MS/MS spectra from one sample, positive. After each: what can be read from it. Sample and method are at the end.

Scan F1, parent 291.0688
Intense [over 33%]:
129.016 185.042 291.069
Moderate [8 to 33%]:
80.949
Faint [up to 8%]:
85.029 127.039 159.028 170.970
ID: Likely formula C9H16O9 ([M+Na]+, ion C9H16NaO9+). Confidence 1.00. Retention time: 0.6 min.
Possible structures for C9H16O9 [M+Na]+ (probability): 2-(beta-mannosyl)-glyceric acid, O=C(O)C(CO)OC1OC(CO)C(O)C(O)C1O 0.16; beta-mannosylglycerate, O=C(OC1OC(CO)C(O)C(O)C1O)C(O)CO 0.04; other 0.80
Peaks: 85.029 C4H5O2+; 129.016 C3H6NaO4+; 159.028 C4H8NaO5+; 185.042 C6H10NaO5+; 291.069 precursor

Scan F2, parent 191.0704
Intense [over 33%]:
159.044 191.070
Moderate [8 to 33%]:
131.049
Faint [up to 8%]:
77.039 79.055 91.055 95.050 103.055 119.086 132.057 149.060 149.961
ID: Composition C11H11O3+; not identified further. Confidence 1.00. Retention time: 0.5 min.
Peaks: 95.050 C6H7O+; 103.055 C8H7+; 119.086 C9H11+; 131.049 C9H7O+; 159.044 C10H7O2+; 191.070 precursor

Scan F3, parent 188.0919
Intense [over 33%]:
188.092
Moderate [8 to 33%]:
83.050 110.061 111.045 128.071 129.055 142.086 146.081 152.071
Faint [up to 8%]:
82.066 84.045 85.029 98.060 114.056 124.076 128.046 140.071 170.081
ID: Composition C8H14NO4+; not identified further. Confidence 1.00. Retention time: 0.8 min.
Peaks: 82.066 C5H8N+; 83.050 C5H7O+; 84.045 C4H6NO+; 85.029 C4H5O2+; 98.060 C5H8NO+; 110.061 C6H8NO+; 111.045 C6H7O2+; 114.056 C5H8NO2+; 124.076 C7H10NO+; 128.071 C6H10NO2+; 129.055 C6H9O3+; 140.071 C7H10NO2+; 142.086 C7H12NO2+; 146.081 C6H12NO3+; 152.071 C8H10NO2+; 170.081 C8H12NO3+; 188.092 precursor

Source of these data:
Source: Stachytarpheta cayennensis
Acquired on: Q Exactive
Latitude and longitude as deposited: 21.64 N, 158.07 W
Extract: methanol-water (4:1)
Method: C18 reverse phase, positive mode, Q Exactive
Material: plant
Title: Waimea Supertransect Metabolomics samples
